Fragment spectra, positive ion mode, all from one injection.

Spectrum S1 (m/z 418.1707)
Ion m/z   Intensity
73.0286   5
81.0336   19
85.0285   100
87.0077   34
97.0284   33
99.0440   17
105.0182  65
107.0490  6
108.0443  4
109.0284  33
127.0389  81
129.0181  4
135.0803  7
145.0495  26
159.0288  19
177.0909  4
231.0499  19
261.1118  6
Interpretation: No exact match. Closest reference: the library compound, Cc1cc(OC2OC(COC(=O)CC(=O)O)C(O)C(O)C2O)c(C(C)C)cc1O ([M+NH4]+ 432.1864), shifted by -14.0157 (-CH2). That gives C18H24O10 ([M+NH4]+). Suggests one CH2 fewer (demethylated form or lower homolog). The link is tentative. Observed at 9.7 min.
Peak assignments: 73.0286 C3H5O2+ | 81.0336 C5H5O+ | 85.0285 C4H5O2+ | 87.0077 C3H3O3+ | 97.0284 C5H5O2+ | 99.0440 C5H7O2+ | 105.0182 C3H5O4+ | 108.0443 C6H6NO+ | 109.0284 C6H5O2+ | 127.0389 C6H7O3+ | 129.0181 C5H5O4+ | 135.0803 C9H11O+ | 145.0495 C6H9O4+ | 159.0288 C6H7O5+ | 177.0909 C11H13O2+ | 231.0499 C9H11O7+

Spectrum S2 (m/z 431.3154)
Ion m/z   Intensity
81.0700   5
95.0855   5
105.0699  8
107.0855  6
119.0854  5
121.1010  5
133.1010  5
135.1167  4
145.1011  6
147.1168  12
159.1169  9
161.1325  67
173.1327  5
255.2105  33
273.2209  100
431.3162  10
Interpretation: Likely formula C27H42O4 ([M+H]+, ion C27H43O4+). Likely class: Steroids and steroid derivatives. (p = 0.94). Observed at 9.7 min.
Peak assignments: 81.0700 C6H9+ | 95.0855 C7H11+ | 105.0699 C8H9+ | 107.0855 C8H11+ | 119.0854 C9H11+ | 121.1010 C9H13+ | 133.1010 C10H13+ | 135.1167 C10H15+ | 145.1011 C11H13+ | 147.1168 C11H15+ | 159.1169 C12H15+ | 161.1325 C12H17+ | 173.1327 C13H17+ | 255.2105 C19H27+ | 273.2209 C19H29O+ | 431.3162 C27H43O4+ (precursor)

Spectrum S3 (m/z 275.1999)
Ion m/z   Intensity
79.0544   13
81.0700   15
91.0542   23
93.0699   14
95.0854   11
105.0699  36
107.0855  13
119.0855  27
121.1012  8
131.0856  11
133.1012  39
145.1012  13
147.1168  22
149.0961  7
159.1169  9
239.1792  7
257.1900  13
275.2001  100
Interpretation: Composition C18H27O2+; not identified further. Likely class: Fatty Acyls. (p = 1.00). Observed at 9.7 min.
Peak assignments: 79.0544 C6H7+ | 81.0700 C6H9+ | 91.0542 C7H7+ | 93.0699 C7H9+ | 95.0854 C7H11+ | 105.0699 C8H9+ | 107.0855 C8H11+ | 119.0855 C9H11+ | 121.1012 C9H13+ | 131.0856 C10H11+ | 133.1012 C10H13+ | 145.1012 C11H13+ | 147.1168 C11H15+ | 149.0961 C10H13O+ | 159.1169 C12H15+ | 239.1792 C18H23+ (loss of 2 H2O) | 257.1900 C18H25O+ (loss of H2O) | 275.2001 C18H27O2+ (precursor)

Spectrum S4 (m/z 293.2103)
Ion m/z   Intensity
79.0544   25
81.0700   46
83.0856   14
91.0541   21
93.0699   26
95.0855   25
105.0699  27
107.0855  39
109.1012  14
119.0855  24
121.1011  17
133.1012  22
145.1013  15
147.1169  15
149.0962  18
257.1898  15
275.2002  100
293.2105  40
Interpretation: Composition C18H29O3+; not identified further. Likely class: Fatty Acyls. (p = 1.00). Observed at 9.7 min.
Peak assignments: 79.0544 C6H7+ | 81.0700 C6H9+ | 83.0856 C6H11+ | 91.0541 C7H7+ | 93.0699 C7H9+ | 95.0855 C7H11+ | 105.0699 C8H9+ | 107.0855 C8H11+ | 109.1012 C8H13+ | 119.0855 C9H11+ | 121.1011 C9H13+ | 133.1012 C10H13+ | 145.1013 C11H13+ | 147.1169 C11H15+ | 149.0962 C10H13O+ | 257.1898 C18H25O+ (loss of 2 H2O) | 275.2002 C18H27O2+ (loss of H2O) | 293.2105 C18H29O3+ (precursor)

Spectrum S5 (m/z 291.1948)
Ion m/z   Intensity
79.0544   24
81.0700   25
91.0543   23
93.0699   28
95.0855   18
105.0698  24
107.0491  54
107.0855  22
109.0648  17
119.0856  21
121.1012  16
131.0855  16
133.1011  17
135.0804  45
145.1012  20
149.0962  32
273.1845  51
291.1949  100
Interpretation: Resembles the [M+H]+ spectrum of 8-[3-oxo-2-[(E)-pent-2-enyl]cyclopenten-1-yl]octanoic acid (CCC=CCC1=C(CCCCCCCC(=O)O)CCC1=O, m/z 293.2111); the precursor differs by -H2. Ion C18H27O3+, neutral C18H26O3. Suggests two fewer hydrogens (one more ring or double bond). Treat the relationship as a lead only. Observed at 9.7 min.
Peak assignments: 79.0544 C6H7+ | 81.0700 C6H9+ | 91.0543 C7H7+ | 93.0699 C7H9+ | 95.0855 C7H11+ | 105.0698 C8H9+ | 107.0491 C7H7O+ | 107.0855 C8H11+ | 109.0648 C7H9O+ | 119.0856 C9H11+ | 121.1012 C9H13+ | 131.0855 C10H11+ | 133.1011 C10H13+ | 135.0804 C9H11O+ | 145.1012 C11H13+ | 149.0962 C10H13O+ | 273.1845 C18H25O2+ (loss of H2O) | 291.1949 C18H27O3+ (precursor)

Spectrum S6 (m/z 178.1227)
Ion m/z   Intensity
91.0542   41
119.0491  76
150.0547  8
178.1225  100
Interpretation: Composition C11H16NO+; not identified further. (p = 1.00). Observed at 9.8 min.
Peak assignments: 91.0542 C7H7+ (loss of C4H9NO) | 119.0491 C8H7O+ (loss of C3H9N) | 178.1225 C11H16NO+ (precursor)
Possible structures for C11H16NO [M]+ (probability): 0.12 [(E)-2-(4-hydroxyphenyl)ethenyl]-trimethylazanium, C[N+](C)(C)C=Cc1ccc(O)cc1 | 0.10 trimethyl(phenacyl)azanium, C[N+](C)(C)CC(=O)c1ccccc1 | 0.06 trimethyl-(4-methylbenzoyl)azanium, Cc1ccc(C(=O)[N+](C)(C)C)cc1 | 0.05 (2-formylphenyl)methyl-trimethylazanium, C[N+](C)(C)Cc1ccccc1C=O | 0.67 not listed

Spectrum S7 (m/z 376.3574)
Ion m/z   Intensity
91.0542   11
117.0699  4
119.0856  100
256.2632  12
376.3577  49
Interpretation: Likely formula C25H46NO ([M]+, ion C25H46NO+). Likely class: Benzene and substituted derivatives. (p = 0.76). Observed at 9.8 min.
Peak assignments: 91.0542 C7H7+ | 117.0699 C9H9+ | 119.0856 C9H11+ | 256.2632 C16H34NO+ | 376.3577 C25H46NO+ (precursor)
Possible structures for C25H46NO [M]+ (probability): 0.15 CCc1ccc(C[N+](C)(C)CCCCCCCCCCCCCCO)cc1 (in silico) | 0.85 not listed

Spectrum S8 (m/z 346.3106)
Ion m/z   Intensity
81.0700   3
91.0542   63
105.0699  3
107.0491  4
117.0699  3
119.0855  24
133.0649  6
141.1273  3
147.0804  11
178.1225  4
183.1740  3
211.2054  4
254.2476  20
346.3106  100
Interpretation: Likely formula C23H39NO ([M+H]+, ion C23H40NO+). (p = 0.84). Observed at 9.8 min.
Peak assignments: 81.0700 C6H9+ | 91.0542 C7H7+ | 105.0699 C8H9+ | 107.0491 C7H7O+ | 117.0699 C9H9+ | 119.0855 C9H11+ | 133.0649 C9H9O+ | 141.1273 C9H17O+ | 147.0804 C10H11O+ | 178.1225 C11H16NO+ | 183.1740 C12H23O+ | 211.2054 C14H27O+ | 254.2476 C16H32NO+ (loss of C7H8) | 346.3106 C23H40NO+ (precursor)
Possible structures (probability): 0.08 CC(C)CCC1(CCNC(C)Cc2ccccc2)CCOC(C)(C)C1 as [M+H]+ (in silico) | 0.07 CC(=O)CCCCCCCCCCCC[N+](C)(C)Cc1ccccc1 as [M]+ | 0.85 not listed

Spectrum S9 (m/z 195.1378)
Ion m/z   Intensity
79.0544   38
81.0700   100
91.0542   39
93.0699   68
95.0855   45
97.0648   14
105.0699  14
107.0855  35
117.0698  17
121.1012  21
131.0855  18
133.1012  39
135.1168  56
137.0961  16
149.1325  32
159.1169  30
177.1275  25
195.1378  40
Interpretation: Composition C12H19O2+; not identified further. (p = 1.00). Observed at 9.9 min.
Peak assignments: 79.0544 C6H7+ | 81.0700 C6H9+ | 91.0542 C7H7+ | 93.0699 C7H9+ | 95.0855 C7H11+ | 97.0648 C6H9O+ (loss of C6H10O) | 105.0699 C8H9+ (loss of C4H10O2) | 107.0855 C8H11+ (loss of C4H8O2) | 117.0698 C9H9+ (loss of C3H10O2) | 121.1012 C9H13+ (loss of C3H6O2) | 131.0855 C10H11+ (loss of C2H8O2) | 133.1012 C10H13+ (loss of C2H6O2) | 135.1168 C10H15+ (loss of C2H4O2) | 137.0961 C9H13O+ (loss of C3H6O) | 149.1325 C11H17+ (loss of CH2O2) | 159.1169 C12H15+ (loss of 2 H2O) | 177.1275 C12H17O+ (loss of H2O) | 195.1378 C12H19O2+ (precursor)

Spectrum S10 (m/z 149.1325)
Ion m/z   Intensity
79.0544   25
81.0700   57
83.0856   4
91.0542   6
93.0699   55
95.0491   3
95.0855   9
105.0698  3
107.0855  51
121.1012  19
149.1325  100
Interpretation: Composition C11H17+; not identified further. (p = 1.00). Observed at 9.9 min.
Peak assignments: 79.0544 C6H7+ (loss of C5H10) | 81.0700 C6H9+ (loss of C5H8) | 83.0856 C6H11+ (loss of C5H6) | 91.0542 C7H7+ (loss of C4H10) | 93.0699 C7H9+ (loss of C4H8) | 95.0855 C7H11+ (loss of C4H6) | 105.0698 C8H9+ (loss of C3H8) | 107.0855 C8H11+ (loss of C3H6) | 121.1012 C9H13+ (loss of C2H4) | 149.1325 C11H17+ (precursor)

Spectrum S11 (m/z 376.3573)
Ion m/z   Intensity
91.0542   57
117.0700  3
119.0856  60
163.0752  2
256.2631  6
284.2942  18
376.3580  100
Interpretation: Composition C25H46NO+; not identified further. Likely class: Benzene and substituted derivatives. (p = 0.92). Observed at 10.0 min.
Peak assignments: 91.0542 C7H7+ | 117.0700 C9H9+ | 119.0856 C9H11+ | 256.2631 C16H34NO+ | 284.2942 C18H38NO+ (loss of C7H8) | 376.3580 C25H46NO+ (precursor)

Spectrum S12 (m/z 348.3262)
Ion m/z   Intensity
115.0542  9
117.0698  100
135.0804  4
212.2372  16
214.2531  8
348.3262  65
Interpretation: Composition C23H42NO+; not identified further. Likely class: Benzene and substituted derivatives. (p = 1.00). Observed at 10.0 min.
Peak assignments: 115.0542 C9H7+ | 117.0698 C9H9+ | 135.0804 C9H11O+ | 212.2372 C14H30N+ | 214.2531 C14H32N+ | 348.3262 C23H42NO+ (precursor)

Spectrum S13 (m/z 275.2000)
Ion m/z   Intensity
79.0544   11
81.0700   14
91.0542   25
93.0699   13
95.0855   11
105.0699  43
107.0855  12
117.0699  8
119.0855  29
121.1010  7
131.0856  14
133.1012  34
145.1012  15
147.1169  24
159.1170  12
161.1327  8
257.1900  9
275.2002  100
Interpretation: Composition C18H27O2+; not identified further. Likely class: Fatty Acyls. (p = 1.00). Observed at 10.0 min.
Peak assignments: 79.0544 C6H7+ | 81.0700 C6H9+ | 91.0542 C7H7+ | 93.0699 C7H9+ | 95.0855 C7H11+ | 105.0699 C8H9+ | 107.0855 C8H11+ | 117.0699 C9H9+ | 119.0855 C9H11+ | 121.1010 C9H13+ | 131.0856 C10H11+ | 133.1012 C10H13+ | 145.1012 C11H13+ | 147.1169 C11H15+ | 159.1170 C12H15+ | 161.1327 C12H17+ | 257.1900 C18H25O+ (loss of H2O) | 275.2002 C18H27O2+ (precursor)

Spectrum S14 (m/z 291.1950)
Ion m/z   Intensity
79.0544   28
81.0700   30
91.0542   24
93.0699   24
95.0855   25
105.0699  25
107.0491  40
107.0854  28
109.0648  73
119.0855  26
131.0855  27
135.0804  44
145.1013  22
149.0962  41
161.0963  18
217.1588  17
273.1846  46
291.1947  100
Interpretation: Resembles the [M+H]+ spectrum of 8-[3-oxo-2-[(E)-pent-2-enyl]cyclopenten-1-yl]octanoic acid (CCC=CCC1=C(CCCCCCCC(=O)O)CCC1=O, m/z 293.2111); the precursor differs by -H2. So [M+H]+ of C18H26O3. Reads as two fewer hydrogens (one more ring or double bond). The link is tentative. Observed at 10.0 min.
Peak assignments: 79.0544 C6H7+ | 81.0700 C6H9+ | 91.0542 C7H7+ | 93.0699 C7H9+ | 95.0855 C7H11+ | 105.0699 C8H9+ | 107.0491 C7H7O+ | 107.0854 C8H11+ | 109.0648 C7H9O+ | 119.0855 C9H11+ | 131.0855 C10H11+ | 135.0804 C9H11O+ | 145.1013 C11H13+ | 149.0962 C10H13O+ | 161.0963 C11H13O+ | 273.1846 C18H25O2+ (loss of H2O) | 291.1947 C18H27O3+ (precursor)

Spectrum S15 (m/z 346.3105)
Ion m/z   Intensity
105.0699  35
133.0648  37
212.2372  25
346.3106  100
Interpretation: Likely formula C23H40NO ([M]+, ion C23H40NO+). (p = 0.78). Observed at 10.0 min.
Peak assignments: 105.0699 C8H9+ | 133.0648 C9H9O+ | 212.2372 C14H30N+ | 346.3106 C23H40NO+ (precursor)
Possible structures for C23H40NO [M]+ (probability): 0.18 CCCCCCCCCCCC[N+](C)(C)Cc1ccc(C(C)=O)cc1 (in silico) | 0.82 not listed

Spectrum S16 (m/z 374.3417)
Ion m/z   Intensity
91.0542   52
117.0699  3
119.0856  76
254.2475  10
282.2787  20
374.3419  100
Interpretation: Composition C25H44NO+; not identified further. (p = 0.99). Observed at 10.0 min.
Peak assignments: 91.0542 C7H7+ | 117.0699 C9H9+ | 119.0856 C9H11+ | 254.2475 C16H32NO+ | 282.2787 C18H36NO+ (loss of C7H8) | 374.3419 C25H44NO+ (precursor)

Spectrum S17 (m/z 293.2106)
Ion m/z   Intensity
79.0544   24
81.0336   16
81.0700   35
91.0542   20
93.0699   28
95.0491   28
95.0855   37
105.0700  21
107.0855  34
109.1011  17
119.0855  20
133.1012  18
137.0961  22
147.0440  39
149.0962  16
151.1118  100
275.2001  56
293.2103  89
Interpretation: Composition C18H29O3+; not identified further. (p = 1.00). Observed at 10.0 min.
Peak assignments: 79.0544 C6H7+ | 81.0336 C5H5O+ | 81.0700 C6H9+ | 91.0542 C7H7+ | 93.0699 C7H9+ | 95.0491 C6H7O+ | 95.0855 C7H11+ | 105.0700 C8H9+ | 107.0855 C8H11+ | 109.1011 C8H13+ | 119.0855 C9H11+ | 133.1012 C10H13+ | 137.0961 C9H13O+ | 147.0440 C9H7O2+ | 149.0962 C10H13O+ | 151.1118 C10H15O+ | 275.2001 C18H27O2+ (loss of H2O) | 293.2103 C18H29O3+ (precursor)

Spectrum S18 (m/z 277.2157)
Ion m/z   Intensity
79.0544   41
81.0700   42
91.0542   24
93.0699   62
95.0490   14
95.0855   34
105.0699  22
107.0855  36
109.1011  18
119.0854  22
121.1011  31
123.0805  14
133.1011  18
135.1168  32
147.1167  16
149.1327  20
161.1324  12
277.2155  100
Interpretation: Composition C18H29O2+; not identified further. (p = 1.00). Observed at 10.1 min.
Peak assignments: 79.0544 C6H7+ | 81.0700 C6H9+ | 91.0542 C7H7+ | 93.0699 C7H9+ | 95.0490 C6H7O+ | 95.0855 C7H11+ | 105.0699 C8H9+ | 107.0855 C8H11+ | 109.1011 C8H13+ | 119.0854 C9H11+ | 121.1011 C9H13+ | 123.0805 C8H11O+ | 133.1011 C10H13+ | 135.1168 C10H15+ | 147.1167 C11H15+ | 149.1327 C11H17+ | 161.1324 C12H17+ | 277.2155 C18H29O2+ (precursor)

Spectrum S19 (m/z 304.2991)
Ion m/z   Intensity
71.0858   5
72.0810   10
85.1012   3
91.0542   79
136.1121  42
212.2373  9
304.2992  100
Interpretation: Composition C21H38N+; not identified further. (p = 1.00). Observed at 10.1 min.
Peak assignments: 71.0858 C5H11+ | 72.0810 C4H10N+ | 85.1012 C6H13+ | 91.0542 C7H7+ | 136.1121 C9H14N+ | 212.2373 C14H30N+ (loss of C7H8) | 304.2992 C21H38N+ (precursor)

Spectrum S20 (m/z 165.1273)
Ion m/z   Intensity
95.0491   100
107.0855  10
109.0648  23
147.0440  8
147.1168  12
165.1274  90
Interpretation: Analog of Cashmeran (CC1C(C)(C)C2=C(C(=O)CCC2)C1(C)C); mass difference -42.0470, -C3H6. Ion C11H17O+, neutral C11H16O. The formula is firmer than the structure. Observed at 10.1 min.
Peak assignments: 95.0491 C6H7O+ (loss of C5H10) | 107.0855 C8H11+ (loss of C3H6O) | 109.0648 C7H9O+ (loss of C4H8) | 147.1168 C11H15+ (loss of H2O) | 165.1274 C11H17O+ (precursor)

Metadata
Source: Solanum lycopersicum
Acquired on: Q Exactive
Sample: time: 1 days post planting; material: Seedling; method: Scherzo column, positive ESI, Q Exactive; extract: methanol-water (1:1)
Study: Tomato Endophyte Positive Mode
Accession: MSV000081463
